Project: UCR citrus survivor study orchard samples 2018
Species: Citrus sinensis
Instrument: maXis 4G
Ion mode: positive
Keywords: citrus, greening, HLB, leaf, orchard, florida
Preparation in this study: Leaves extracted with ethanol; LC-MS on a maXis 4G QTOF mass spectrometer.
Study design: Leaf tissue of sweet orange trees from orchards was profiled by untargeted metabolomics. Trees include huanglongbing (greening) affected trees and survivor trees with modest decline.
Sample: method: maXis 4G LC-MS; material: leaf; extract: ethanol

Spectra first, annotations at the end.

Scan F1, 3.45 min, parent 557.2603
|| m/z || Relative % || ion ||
|| 133.0279 || 4 || C8H5O2+ ||
|| 135.0439 || 8 || C8H7O2+ ||
|| 147.0452 || 3 ||  ||
|| 151.0393 || 4 ||  ||
|| 161.0954 || 2 ||  ||
|| 171.0812 || 2 ||  ||
|| 177.0909 || 5 || C11H13O2+ ||
|| 201.0914 || 3 ||  ||
|| 203.1062 || 6 || C13H15O2+ ||
|| 207.0636 || 3 ||  ||
|| 255.1392 || 23 || C17H19O2+ ||
|| 256.1421 || 7 ||  ||
|| 273.1491 || 100 || C17H21O3+ ||
|| 274.1527 || 20 ||  ||
|| 275.1552 || 4 ||  ||
|| 291.1602 || 37 || C17H23O4+ ||
|| 292.1619 || 8 ||  ||
|| 417.1912 || 9 ||  ||
|| 418.1923 || 4 ||  ||
|| 435.2016 || 21 || C23H31O8+ (loss of C4H10O4) ||
|| 436.2051 || 4 ||  ||
|| 453.2124 || 3 ||  ||
Scan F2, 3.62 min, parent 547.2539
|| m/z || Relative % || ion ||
|| 97.0290 || 18 || C5H5O2+ ||
|| 121.1025 || 15 ||  ||
|| 145.1014 || 15 || C11H13+ ||
|| 147.1177 || 26 || C11H15+ ||
|| 159.1166 || 18 || C12H15+ ||
|| 337.1810 || 19 || C22H25O3+ ||
|| 339.1933 || 15 ||  ||
|| 355.1931 || 38 ||  ||
|| 389.1254 || 15 || C20H21O8+ (loss of C9H18O2) ||
|| 405.2067 || 40 || C26H29O4+ (loss of C3H10O6) ||
|| 423.2177 || 56 || C26H31O5+ (loss of C3H8O5) ||
|| 424.2217 || 26 ||  ||
|| 433.2009 || 44 || C27H29O5+ (loss of C2H10O5) ||
|| 441.2272 || 17 || C26H33O6+ (loss of C3H6O4) ||
|| 451.2136 || 79 || C27H31O6+ (loss of C2H8O4) ||
|| 452.2185 || 19 ||  ||
|| 469.2228 || 100 || C27H33O7+ (loss of C2H6O3) ||
|| 470.2285 || 34 ||  ||
|| 487.2363 || 49 ||  ||
|| 488.2366 || 23 ||  ||
|| 545.3361 || 22 ||  ||
|| 547.2490 || 18 || precursor ||
Scan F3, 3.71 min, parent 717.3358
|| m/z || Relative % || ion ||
|| 115.0855 || 7 ||  ||
|| 137.0597 || 4 || C8H9O2+ ||
|| 146.0599 || 13 || C9H8NO+ ||
|| 163.0855 || 7 ||  ||
|| 167.0701 || 5 || C9H11O3+ ||
|| 173.0944 || 5 ||  ||
|| 174.0555 || 16 ||  ||
|| 175.0394 || 6 ||  ||
|| 207.0662 || 14 ||  ||
|| 212.1003 || 5 ||  ||
|| 212.1394 || 10 ||  ||
|| 288.1341 || 8 ||  ||
|| 329.0832 || 6 ||  ||
|| 385.1877 || 11 ||  ||
|| 397.0513 || 4 || C16H9N6O7+ ||
|| 402.2182 || 5 ||  ||
|| 504.2528 || 4 ||  ||
|| 646.2982 || 4 ||  ||
|| 689.3386 || 23 || C32H46FN8O8+ (loss of CO) ||
|| 690.3337 || 12 ||  ||
|| 699.3228 || 4 || C33H44FN8O8+ (loss of H2O) ||
|| 717.3370 || 100 || precursor ||
Scan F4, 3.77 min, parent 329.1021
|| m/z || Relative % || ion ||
|| 153.0182 || 3 || C7H5O4+ (loss of C11H12O2) ||
|| 181.0145 || 3 ||  ||
|| 211.0760 || 1 ||  ||
|| 239.0729 || 3 ||  ||
|| 241.0495 || 2 || C14H9O4+ (loss of C4H8O2) ||
|| 245.0441 || 1 ||  ||
|| 259.0992 || 1 ||  ||
|| 271.0601 || 5 || C15H11O5+ (loss of C3H6O) ||
|| 271.0962 || 3 || C16H15O4+ (loss of C2H2O2) ||
|| 285.0774 || 1 ||  ||
|| 285.1140 || 3 ||  ||
|| 288.0614 || 2 ||  ||
|| 297.1103 || 2 ||  ||
|| 298.0466 || 1 ||  ||
|| 299.0550 || 35 || C16H11O6+ (loss of C2H6) ||
|| 300.0569 || 5 ||  ||
|| 313.0701 || 4 || C17H13O6+ (loss of CH4) ||
|| 314.0797 || 7 || C17H14O6+• ||
|| 315.0797 || 1 ||  ||
|| 316.0571 || 3 ||  ||
|| 327.1576 || 13 ||  ||
|| 329.1026 || 100 || precursor ||
Scan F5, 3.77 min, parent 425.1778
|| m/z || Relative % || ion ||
|| 93.0681 || 1 ||  ||
|| 109.0290 || 2 ||  ||
|| 171.1348 || 1 ||  ||
|| 183.1151 || 2 ||  ||
|| 201.0804 || 1 ||  ||
|| 203.0547 || 2 ||  ||
|| 208.1035 || 2 ||  ||
|| 217.9733 || 2 ||  ||
|| 235.1276 || 1 ||  ||
|| 245.0600 || 4 ||  ||
|| 259.0919 || 1 ||  ||
|| 271.0455 || 4 || C11H11O8+ (loss of C8H19NaO) ||
|| 272.0483 || 2 ||  ||
|| 281.0753 || 1 ||  ||
|| 289.0114 || 3 ||  ||
|| 289.0534 || 72 || C9H14NaO9+ (loss of C10H16) ||
|| 290.0566 || 6 ||  ||
|| 379.1595 || 2 ||  ||
|| 381.1926 || 4 ||  ||
|| 417.7182 || 2 ||  ||
|| 423.1614 || 27 ||  ||
|| 425.1761 || 100 || precursor ||
Scan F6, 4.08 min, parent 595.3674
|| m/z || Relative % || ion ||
|| 81.0687 || 34 ||  ||
|| 85.0283 || 25 || C4H5O2+ ||
|| 95.0846 || 47 || C7H11+ ||
|| 105.0172 || 39 ||  ||
|| 109.1026 || 22 ||  ||
|| 111.1171 || 20 || C8H15+ ||
|| 123.1159 || 28 || C9H15+ ||
|| 125.1317 || 36 || C9H17+ ||
|| 137.1332 || 35 || C10H17+ ||
|| 149.1324 || 17 || C11H17+ ||
|| 151.1464 || 20 ||  ||
|| 219.2089 || 18 ||  ||
|| 231.0510 || 26 || C9H11O7+ ||
|| 249.0598 || 62 || C9H13O8+ ||
|| 275.2740 || 37 || C20H35+ ||
|| 276.2777 || 27 ||  ||
|| 291.2697 || 53 || C20H35O+ ||
|| 293.2853 || 100 || C20H37O+ ||
|| 311.2951 || 60 || C20H39O2+ ||
|| 351.0837 || 63 ||  ||
|| 505.3159 || 19 || C29H45O7+ (loss of H10O5) ||
|| 523.3243 || 28 || C29H47O8+ (loss of H8O4) ||
Scan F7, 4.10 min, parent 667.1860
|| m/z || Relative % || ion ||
|| 105.0711 || 2 ||  ||
|| 159.1157 || 2 ||  ||
|| 175.0376 || 2 ||  ||
|| 207.0603 || 2 ||  ||
|| 303.0491 || 2 ||  ||
|| 313.0334 || 2 ||  ||
|| 328.0565 || 6 ||  ||
|| 343.0784 || 3 ||  ||
|| 345.2442 || 3 ||  ||
|| 346.0697 || 7 ||  ||
|| 361.0895 || 13 ||  ||
|| 371.0689 || 4 ||  ||
|| 373.0548 || 2 ||  ||
|| 374.0612 || 4 ||  ||
|| 389.0855 || 41 || C19H17O9+ ||
|| 390.0867 || 6 ||  ||
|| 404.1107 || 14 || C20H20O9+• ||
|| 419.1337 || 100 || C21H23O9+ ||
|| 420.1369 || 28 ||  ||
|| 421.1454 || 2 ||  ||
|| 665.3577 || 2 ||  ||
|| 667.1884 || 11 || precursor ||
Scan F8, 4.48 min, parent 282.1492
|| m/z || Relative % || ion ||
|| 88.0012 || 1 ||  ||
|| 91.0551 || 1 ||  ||
|| 93.0694 || 4 || C7H9+ (loss of C11H11NO2) ||
|| 103.0543 || 7 || C8H7+ (loss of C10H13NO2) ||
|| 105.0471 || 1 ||  ||
|| 115.0533 || 1 ||  ||
|| 116.0933 || 1 ||  ||
|| 121.0646 || 56 || C8H9O+ (loss of C10H11NO) ||
|| 122.0683 || 5 ||  ||
|| 131.0497 || 61 || C9H7O+ (loss of C9H13NO) ||
|| 132.0535 || 8 ||  ||
|| 139.0242 || 1 ||  ||
|| 152.1090 || 11 ||  ||
|| 153.1045 || 1 ||  ||
|| 162.0919 || 4 || C10H12NO+ (loss of C8H8O) ||
|| 163.0967 || 1 ||  ||
|| 181.1073 || 1 ||  ||
|| 183.1561 || 1 ||  ||
|| 221.1862 || 1 ||  ||
|| 247.3027 || 1 ||  ||
|| 258.0897 || 1 ||  ||
|| 282.1489 || 100 || precursor ||
Scan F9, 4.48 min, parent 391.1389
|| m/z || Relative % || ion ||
|| 127.0367 || 2 ||  ||
|| 165.0190 || 4 || C8H5O4+ ||
|| 177.0548 || 3 ||  ||
|| 180.0409 || 1 ||  ||
|| 183.0289 || 15 || C8H7O5+ ||
|| 184.0301 || 1 ||  ||
|| 193.0152 || 3 ||  ||
|| 208.0386 || 2 ||  ||
|| 209.0439 || 2 ||  ||
|| 211.0232 || 24 || C9H7O6+ (loss of C11H16O2) ||
|| 212.0252 || 2 ||  ||
|| 213.0424 || 1 ||  ||
|| 226.0484 || 22 || C10H10O6+• ||
|| 227.0533 || 3 ||  ||
|| 229.0335 || 2 ||  ||
|| 241.0160 || 2 ||  ||
|| 241.0712 || 100 || C11H13O6+ (loss of C9H10O2) ||
|| 242.0737 || 12 ||  ||
|| 243.0799 || 2 ||  ||
|| 349.1453 || 2 ||  ||
|| 389.1241 || 3 ||  ||
|| 391.1408 || 69 || precursor ||
Scan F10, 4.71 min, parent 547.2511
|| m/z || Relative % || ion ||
|| 105.0697 || 2 || C8H9+ ||
|| 121.1009 || 3 || C9H13+ ||
|| 127.0383 || 5 || C6H7O3+ ||
|| 145.1012 || 3 || C11H13+ ||
|| 158.1052 || 3 ||  ||
|| 185.1275 || 2 ||  ||
|| 228.1906 || 3 ||  ||
|| 229.0839 || 3 || C12H14NaO3+ ||
|| 247.1390 || 3 ||  ||
|| 319.1880 || 2 || C17H28NaO4+ ||
|| 337.0646 || 3 ||  ||
|| 371.1888 || 3 ||  ||
|| 375.0381 || 2 ||  ||
|| 443.2394 || 4 || C24H36NaO6+ (loss of C3H4O4) ||
|| 444.2353 || 2 ||  ||
|| 447.2452 || 15 ||  ||
|| 448.2404 || 5 ||  ||
|| 461.2544 || 10 || C26H37O7+ (loss of CH3NaO3) ||
|| 474.1729 || 2 ||  ||
|| 503.2593 || 22 || C26H40NaO8+ (loss of CO2) ||
|| 504.2669 || 9 ||  ||
|| 547.2521 || 100 || precursor ||
Scan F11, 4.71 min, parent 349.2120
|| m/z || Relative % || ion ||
|| 86.0953 || 13 ||  ||
|| 97.0315 || 1 ||  ||
|| 120.0806 || 64 || C8H10N+ ||
|| 121.0672 || 1 ||  ||
|| 121.0846 || 4 ||  ||
|| 128.1072 || 13 || C7H14NO+ ||
|| 135.0787 || 2 ||  ||
|| 149.0577 || 1 ||  ||
|| 156.1026 || 6 || C8H14NO2+ (loss of C11H15NO2) ||
|| 166.0824 || 1 ||  ||
|| 177.0561 || 5 ||  ||
|| 177.0840 || 1 ||  ||
|| 182.0235 || 2 ||  ||
|| 187.0765 || 1 ||  ||
|| 194.1177 || 100 || C11H16NO2+ (loss of C8H13NO2) ||
|| 195.1216 || 13 ||  ||
|| 196.1249 || 1 ||  ||
|| 197.0453 || 17 ||  ||
|| 329.2752 || 1 ||  ||
|| 347.1116 || 14 ||  ||
|| 347.2078 || 1 ||  ||
|| 349.2078 || 2 ||  ||
Scan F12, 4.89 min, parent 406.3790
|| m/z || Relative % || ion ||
|| 81.0688 || 1 ||  ||
|| 314.0400 || 2 ||  ||
|| 317.0280 || 2 ||  ||
|| 318.2794 || 64 || C21H36NO+ (loss of C4H12N2) ||
|| 319.2837 || 13 ||  ||
|| 320.2802 || 2 ||  ||
|| 329.0628 || 3 ||  ||
|| 332.2895 || 1 ||  ||
|| 335.3092 || 4 ||  ||
|| 347.0722 || 1 ||  ||
|| 365.0971 || 4 ||  ||
|| 367.0796 || 4 ||  ||
|| 372.0878 || 1 ||  ||
|| 373.0706 || 2 ||  ||
|| 375.0708 || 9 ||  ||
|| 376.0742 || 3 ||  ||
|| 382.0850 || 1 ||  ||
|| 389.3519 || 31 || C25H45N2O+ (loss of NH3) ||
|| 390.0904 || 2 ||  ||
|| 390.3633 || 6 ||  ||
|| 391.0956 || 1 ||  ||
|| 406.3796 || 100 || precursor ||
Scan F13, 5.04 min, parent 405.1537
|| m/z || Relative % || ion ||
|| 163.0744 || 2 ||  ||
|| 183.0290 || 14 || C8H7O5+ ||
|| 184.0305 || 2 ||  ||
|| 191.0706 || 4 || C11H11O3+ ||
|| 208.0383 || 3 ||  ||
|| 211.0232 || 18 || C9H7O6+ (loss of C12H18O2) ||
|| 226.0469 || 18 || C10H10O6+• ||
|| 229.0326 || 2 ||  ||
|| 241.0196 || 2 ||  ||
|| 241.0708 || 100 || C11H13O6+ (loss of C10H12O2) ||
|| 242.0744 || 15 ||  ||
|| 299.0872 || 2 ||  ||
|| 327.0884 || 2 ||  ||
|| 335.1304 || 3 ||  ||
|| 345.1003 || 2 ||  ||
|| 367.0814 || 2 ||  ||
|| 371.1065 || 2 ||  ||
|| 373.0900 || 6 ||  ||
|| 388.1140 || 2 ||  ||
|| 403.1391 || 26 ||  ||
|| 403.1817 || 2 ||  ||
|| 405.1550 || 80 || precursor ||
Scan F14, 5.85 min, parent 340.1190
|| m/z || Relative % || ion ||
|| 166.0492 || 1 ||  ||
|| 236.0705 || 2 || C15H10NO2+ (loss of C4H8O3) ||
|| 254.0831 || 2 ||  ||
|| 264.0648 || 4 || C16H10NO3+ (loss of C3H8O2) ||
|| 272.0577 || 1 ||  ||
|| 282.0769 || 3 || C16H12NO4+ (loss of C3H6O) ||
|| 284.0565 || 6 || C15H10NO5+ (loss of C4H8) ||
|| 292.0711 || 2 ||  ||
|| 296.0909 || 1 ||  ||
|| 298.0983 || 1 ||  ||
|| 307.0804 || 2 ||  ||
|| 308.0915 || 5 || C18H14NO4+ (loss of CH4O) ||
|| 310.0721 || 37 || C17H12NO5+ (loss of C2H6) ||
|| 311.0768 || 5 ||  ||
|| 312.0758 || 2 ||  ||
|| 313.0701 || 1 ||  ||
|| 315.1154 || 1 ||  ||
|| 322.1056 || 1 ||  ||
|| 324.0897 || 1 ||  ||
|| 325.0933 || 5 || C18H15NO5+• ||
|| 327.1050 || 2 ||  ||
|| 340.1187 || 100 || precursor ||
Scan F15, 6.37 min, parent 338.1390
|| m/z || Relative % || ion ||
|| 78.0342 || 4 || C5H4N+ ||
|| 96.0442 || 100 || C5H6NO+ ||
|| 97.0454 || 3 ||  ||
|| 98.0511 || 2 ||  ||
|| 109.0280 || 6 || C6H5O2+ ||
|| 113.0982 || 2 ||  ||
|| 119.0493 || 2 ||  ||
|| 128.0629 || 3 ||  ||
|| 133.0670 || 2 ||  ||
|| 134.0718 || 6 ||  ||
|| 135.0804 || 10 || C9H11O+ ||
|| 136.0735 || 5 ||  ||
|| 145.0637 || 3 ||  ||
|| 157.0635 || 5 ||  ||
|| 173.0580 || 4 ||  ||
|| 201.0553 || 23 || C12H9O3+ (loss of C8H11NO) ||
|| 204.0683 || 2 ||  ||
|| 229.1968 || 2 ||  ||
|| 243.1018 || 23 || C15H15O3+ (loss of C5H5NO) ||
|| 244.1063 || 6 ||  ||
|| 310.0683 || 3 ||  ||
|| 338.1414 || 26 || precursor ||
Scan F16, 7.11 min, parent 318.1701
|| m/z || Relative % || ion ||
|| 111.1195 || 1 ||  ||
|| 123.0436 || 11 || C7H7O2+ (loss of C11H17NO2) ||
|| 124.0456 || 1 ||  ||
|| 131.0121 || 3 ||  ||
|| 135.0802 || 2 ||  ||
|| 139.0404 || 1 ||  ||
|| 149.0230 || 50 || C8H5O3+ (loss of C10H19NO) ||
|| 150.0259 || 4 ||  ||
|| 163.0394 || 2 ||  ||
|| 164.0457 || 5 ||  ||
|| 165.0518 || 1 ||  ||
|| 167.0344 || 10 || C8H7O4+ (loss of C10H17N) ||
|| 177.0411 || 4 ||  ||
|| 194.0446 || 100 || C9H8NO4+ (loss of C9H16) ||
|| 195.0469 || 10 ||  ||
|| 208.0613 || 6 || C10H10NO4+ (loss of C8H14) ||
|| 234.0792 || 2 ||  ||
|| 242.1483 || 1 ||  ||
|| 259.1001 || 2 ||  ||
|| 262.1067 || 2 ||  ||
|| 297.0621 || 1 ||  ||
|| 318.1712 || 11 || precursor ||
Scan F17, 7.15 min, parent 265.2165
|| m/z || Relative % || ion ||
|| 81.0693 || 79 || C6H9+ (loss of C11H20O2) ||
|| 83.0872 || 11 ||  ||
|| 93.0697 || 36 || C7H9+ (loss of C10H20O2) ||
|| 94.0728 || 8 ||  ||
|| 95.0854 || 71 || C7H11+ (loss of C10H18O2) ||
|| 97.1014 || 8 || C7H13+ (loss of C10H16O2) ||
|| 107.0841 || 48 ||  ||
|| 109.1019 || 66 || C8H13+ (loss of C9H16O2) ||
|| 110.1049 || 10 ||  ||
|| 121.1023 || 63 ||  ||
|| 123.1161 || 48 || C9H15+ (loss of C8H14O2) ||
|| 125.1282 || 11 ||  ||
|| 135.1169 || 53 || C10H15+ (loss of C7H14O2) ||
|| 137.1311 || 8 ||  ||
|| 149.1327 || 100 || C11H17+ (loss of C6H12O2) ||
|| 150.1364 || 16 ||  ||
|| 163.1496 || 19 ||  ||
|| 164.1500 || 9 ||  ||
|| 174.0764 || 6 ||  ||
|| 200.0659 || 6 ||  ||
|| 205.1956 || 55 || C15H25+ (loss of C2H4O2) ||
|| 265.2165 || 39 || precursor ||
Scan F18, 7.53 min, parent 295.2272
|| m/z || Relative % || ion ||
|| 81.0343 || 8 || C5H5O+ ||
|| 81.0706 || 19 || C6H9+ ||
|| 91.0522 || 8 ||  ||
|| 95.0485 || 16 || C6H7O+ ||
|| 95.0879 || 8 ||  ||
|| 121.1058 || 11 ||  ||
|| 151.1089 || 11 ||  ||
|| 154.0635 || 7 ||  ||
|| 161.1339 || 7 ||  ||
|| 165.1296 || 17 ||  ||
|| 173.1180 || 7 || C9H17O3+ (loss of C9H14) ||
|| 185.1341 || 10 ||  ||
|| 213.0533 || 9 ||  ||
|| 231.2083 || 9 ||  ||
|| 237.1108 || 7 ||  ||
|| 241.1958 || 7 || C18H25+ (loss of 3 H2O) ||
|| 249.2251 || 6 ||  ||
|| 259.2069 || 13 || C18H27O+ (loss of 2 H2O) ||
|| 262.0531 || 9 ||  ||
|| 277.2166 || 100 || C18H29O2+ (loss of H2O) ||
|| 278.2195 || 23 ||  ||
|| 283.0882 || 7 ||  ||
Scan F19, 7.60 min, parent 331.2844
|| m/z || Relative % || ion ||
|| 81.0714 || 14 ||  ||
|| 83.0852 || 21 || C6H11+ ||
|| 85.0979 || 17 ||  ||
|| 95.0843 || 40 ||  ||
|| 109.1009 || 9 || C8H13+ ||
|| 123.1144 || 21 ||  ||
|| 134.9798 || 8 ||  ||
|| 150.0347 || 8 ||  ||
|| 151.1434 || 8 ||  ||
|| 189.0596 || 12 ||  ||
|| 195.1168 || 7 ||  ||
|| 239.2377 || 46 || C16H31O+ (loss of C3H8O3) ||
|| 255.0458 || 10 ||  ||
|| 257.2515 || 10 ||  ||
|| 275.2140 || 7 ||  ||
|| 275.2568 || 8 || C16H35O3+ (loss of C3H4O) ||
|| 297.0674 || 7 ||  ||
|| 299.0577 || 8 ||  ||
|| 313.2751 || 100 || C19H37O3+ (loss of H2O) ||
|| 314.2780 || 32 ||  ||
|| 319.1608 || 8 ||  ||
|| 320.6729 || 8 ||  ||
Scan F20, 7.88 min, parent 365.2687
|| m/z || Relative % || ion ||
|| 81.0700 || 13 || C6H9+ ||
|| 84.0888 || 10 ||  ||
|| 90.9786 || 10 ||  ||
|| 107.0853 || 20 || C8H11+ ||
|| 120.0932 || 10 || C9H12+• ||
|| 123.0459 || 9 ||  ||
|| 135.0816 || 9 ||  ||
|| 154.1420 || 10 ||  ||
|| 165.1273 || 13 || C11H17O+ ||
|| 177.1273 || 18 || C12H17O+ (loss of C10H20O3) ||
|| 181.1268 || 9 ||  ||
|| 217.1456 || 37 ||  ||
|| 245.7669 || 11 ||  ||
|| 261.1838 || 11 || C17H25O2+ (loss of C5H12O2) ||
|| 283.0945 || 12 ||  ||
|| 286.0818 || 9 ||  ||
|| 305.1749 || 13 ||  ||
|| 347.2577 || 100 || C22H35O3+ (loss of H2O) ||
|| 348.2608 || 17 ||  ||
|| 363.1678 || 12 ||  ||
|| 363.2593 || 10 ||  ||
|| 365.2674 || 74 || precursor ||
Scan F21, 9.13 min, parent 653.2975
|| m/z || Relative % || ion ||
|| 329.1495 || 6 || C18H21N2O4+ ||
|| 341.1298 || 4 ||  ||
|| 431.1807 || 6 ||  ||
|| 444.2383 || 5 || C25H34NO6+ ||
|| 446.2101 || 10 ||  ||
|| 447.2096 || 4 ||  ||
|| 454.1752 || 4 || C27H24N3O4+ (loss of C10H17NO3) ||
|| 474.2068 || 4 || C32H28NO3+ (loss of C5H13N3O4) ||
|| 475.1981 || 4 || C26H27N4O5+ (loss of C11H14O2) ||
|| 477.2241 || 5 ||  ||
|| 478.1913 || 4 ||  ||
|| 487.2114 || 4 ||  ||
|| 547.2362 || 23 || C33H31N4O4+ (loss of C4H10O3) ||
|| 548.2254 || 8 ||  ||
|| 575.2300 || 6 || C34H31N4O5+ (loss of C3H10O2) ||
|| 591.2623 || 4 || C35H35N4O5+ (loss of C2H6O2) ||
|| 607.2570 || 100 || C35H35N4O6+ (loss of C2H6O) ||
|| 608.2592 || 55 ||  ||
|| 609.2672 || 12 ||  ||
|| 633.3130 || 5 ||  ||
|| 651.2833 || 10 ||  ||
|| 653.3008 || 12 || precursor ||
Scan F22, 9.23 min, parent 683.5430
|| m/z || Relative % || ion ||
|| 135.1176 || 2 ||  ||
|| 171.1151 || 1 ||  ||
|| 313.2079 || 1 ||  ||
|| 313.2782 || 1 ||  ||
|| 331.2195 || 2 ||  ||
|| 349.1384 || 2 ||  ||
|| 350.2581 || 5 ||  ||
|| 350.7614 || 4 ||  ||
|| 351.1471 || 1 ||  ||
|| 353.2132 || 1 ||  ||
|| 353.2660 || 100 || C19H38NaO4+ ||
|| 354.2695 || 25 ||  ||
|| 355.2722 || 3 ||  ||
|| 356.2727 || 1 ||  ||
|| 389.2339 || 1 ||  ||
|| 485.3930 || 1 ||  ||
|| 515.4019 || 3 ||  ||
|| 515.8953 || 1 ||  ||
|| 516.3896 || 1 ||  ||
|| 645.3058 || 3 ||  ||
|| 646.3072 || 2 ||  ||
|| 681.4377 || 3 ||  ||
Scan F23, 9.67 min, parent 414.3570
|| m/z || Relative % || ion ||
|| 83.0862 || 6 || C6H11+ ||
|| 97.1029 || 7 ||  ||
|| 102.0569 || 7 ||  ||
|| 104.0705 || 100 || C4H10NO2+ ||
|| 111.1180 || 13 ||  ||
|| 119.0850 || 15 || C9H11+ ||
|| 121.0581 || 8 ||  ||
|| 139.0397 || 7 || C7H7O3+ ||
|| 139.1532 || 6 ||  ||
|| 149.1335 || 8 || C11H17+ ||
|| 152.0944 || 7 ||  ||
|| 193.0796 || 5 ||  ||
|| 237.2274 || 7 ||  ||
|| 240.1989 || 8 ||  ||
|| 249.1305 || 6 ||  ||
|| 259.1372 || 5 ||  ||
|| 293.2849 || 10 || C20H37O+ (loss of C4H11NO3) ||
|| 314.1740 || 6 ||  ||
|| 358.7242 || 5 ||  ||
|| 364.3201 || 6 || C23H42NO2+ (loss of CH6O2) ||
|| 396.3498 || 43 ||  ||
|| 414.3518 || 13 ||  ||
Scan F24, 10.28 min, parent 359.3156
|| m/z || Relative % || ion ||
|| 81.0687 || 8 ||  ||
|| 82.0732 || 4 ||  ||
|| 83.0855 || 15 || C6H11+ ||
|| 85.1008 || 33 || C6H13+ ||
|| 95.0843 || 24 ||  ||
|| 97.1009 || 33 || C7H13+ ||
|| 99.1136 || 4 ||  ||
|| 109.1015 || 31 || C8H13+ ||
|| 111.1170 || 15 || C8H15+ ||
|| 123.1167 || 21 || C9H15+ ||
|| 137.1313 || 3 ||  ||
|| 209.0790 || 6 ||  ||
|| 228.9139 || 4 ||  ||
|| 249.2577 || 16 || C18H33+ (loss of C3H10O4) ||
|| 267.2698 || 48 || C18H35O+ (loss of C3H8O3) ||
|| 268.2700 || 5 ||  ||
|| 285.2802 || 5 || C18H37O2+ (loss of C3H6O2) ||
|| 341.3071 || 100 || C21H41O3+ (loss of H2O) ||
|| 342.3056 || 28 ||  ||
|| 343.3187 || 5 ||  ||
|| 344.3080 || 4 ||  ||
|| 359.3173 || 6 || precursor ||
Scan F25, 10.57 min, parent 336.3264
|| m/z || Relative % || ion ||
|| 81.0697 || 45 || C6H9+ ||
|| 83.0854 || 30 || C6H11+ ||
|| 95.0859 || 42 || C7H11+ ||
|| 97.1019 || 22 || C7H13+ ||
|| 109.1022 || 16 || C8H13+ ||
|| 111.0806 || 12 || C7H11O+ ||
|| 111.1202 || 12 ||  ||
|| 123.1137 || 8 ||  ||
|| 125.1011 || 16 ||  ||
|| 125.1342 || 9 ||  ||
|| 135.1156 || 25 ||  ||
|| 137.1333 || 14 || C10H17+ (loss of C12H25NO) ||
|| 139.1125 || 9 || C9H15O+ (loss of C13H27N) ||
|| 147.1153 || 11 ||  ||
|| 153.1279 || 8 || C10H17O+ (loss of C12H25N) ||
|| 177.1630 || 10 || C13H21+ (loss of C9H21NO) ||
|| 198.1932 || 10 ||  ||
|| 212.1983 || 9 ||  ||
|| 301.2939 || 19 ||  ||
|| 319.2999 || 100 || C22H39O+ (loss of NH3) ||
|| 320.2898 || 15 ||  ||
|| 336.3251 || 87 || precursor ||

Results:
F1 (557.2603): Ion C27H41O12+, likely [M+H]+ of C27H40O12; structure open.
F2 (547.2539): The ion is C29H39O10+.
F3 (717.3358): Ion C33H46FN8O9+; neutral C33H45FN8O9, RDBE 15; structure open.
F4 (329.1021): Ion C18H17O6+, likely [M+H]+ of C18H16O6; structure open. Class: Flavonoids.
Ranked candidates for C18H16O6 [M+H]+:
  COc1cc(OC)c2c(=O)cc(-c3ccc(O)cc3)oc2c1OC (in silico), p=8%
  4'-Hydroxy-5,6,7-trimethoxyflavone, COc1cc2oc(-c3ccc(O)cc3)cc(=O)c2c(OC)c1OC, p=4%
  not listed, p=88%
F5 (425.1778): Ion C19H30NaO9+, likely [M+Na]+ of C19H30O9; structure open.
Ranked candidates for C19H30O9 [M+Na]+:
  C=CC(C)(CCC=C(C)C)OC1OC(COC(=O)CC(=O)O)C(O)C(O)C1O, p=22%
  CC(C)=CCCC(C)=CCOC1OC(COC(=O)CC(=O)O)C(O)C(O)C1O, p=8%
  not listed, p=70%
F6 (595.3674): Ion C29H55O12+, likely [M+H]+ of C29H54O12; structure open.
F7 (667.1860): Ion C30H35O17+, likely [M+H]+ of C30H34O17; structure open. Class: Flavonoids.
F8 (282.1492): The ion is C18H20NO2+. Class: Cinnamic acids and derivatives.
F9 (391.1389): Ion C20H23O8+, likely [M+H]+ of C20H22O8; structure open.
Ranked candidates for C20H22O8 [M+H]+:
  COc1ccc(C=CC(=O)c2c(O)c(OC)c(OC)c(OC)c2OC)cc1O, p=13%
  COc1cc(C2CC(=O)c3c(OC)c(OC)c(OC)c(OC)c3O2)ccc1O (in silico), p=4%
  COc1ccc(C2CC(=O)c3c(OC)c(OC)c(OC)c(OC)c3O2)cc1O (in silico), p=3%
  not listed, p=80%
F10 (547.2511): The ion is C27H40NaO10+.
F11 (349.2120): Ion C19H29N2O4+, likely [M+H]+ of C19H28N2O4; structure open. Class: Carboxylic acids and derivatives.
Ranked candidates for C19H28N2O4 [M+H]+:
  CCOC(=O)C(Cc1ccccc1)NC(=O)C(CC(C)C)NC(C)=O (in silico), p=21%
  CCOC(=O)C(Cc1ccccc1)NC(=O)C(NC(C)=O)C(C)CC, p=8%
  not listed, p=71%
F12 (406.3790): [M+H]+ of FA 18:3 amide of spermidine, C25H47N3O.
F13 (405.1537): Ion C21H25O8+, likely [M+H]+ of C21H24O8; structure open.
Ranked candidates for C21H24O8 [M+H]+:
  Citromitin, COc1ccc(C2CC(=O)c3c(OC)c(OC)c(OC)c(OC)c3O2)cc1OC, p=41%
  COc1c(C)cc(C2CC(=O)c3c(OC)c(OC)c(OC)c(OC)c3O2)cc1O, p=5%
  COc1ccc(C=CC(=O)c2c(O)c(OC)c(OC)c(OC)c2OC)cc1OC, p=5%
  not listed, p=49%
F14 (340.1190): Ion C19H18NO5+, likely [M+H]+ of C19H17NO5; structure open. Class: Quinolines and derivatives.
Ranked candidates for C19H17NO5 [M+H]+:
  COc1c(O)ccc2c(=O)c3c(O)cc4c(c3[nH]c12)C=CC(C)(C)O4, p=20%
  Citracridone III, Cn1c2c(O)c(O)ccc2c(=O)c2c(O)cc3c(c21)C=CC(C)(C)O3, p=5%
  not listed, p=75%
F15 (338.1390): The ion is C20H20NO4+.
F16 (318.1701): The ion is C18H24NO4+.
F17 (265.2165): The ion is C17H29O2+.
F18 (295.2272): The ion is C18H31O3+.
F19 (331.2844): The ion is C19H39O4+.
F20 (365.2687): The ion is C22H37O4+.
F21 (653.2975): Ion C37H41N4O7+, likely [M+H]+ of C37H40N4O7; structure open. Class: Tetrapyrroles and derivatives.
F22 (683.5430): The ion is C38H76NaO8+.
F23 (414.3570): The ion is C24H48NO4+.
F24 (359.3156): Tentative: MG 18:0 (C21H42O4, [M+H]+). Belongs to monoacylglycerol.
F25 (336.3264): The ion is C22H42NO+.
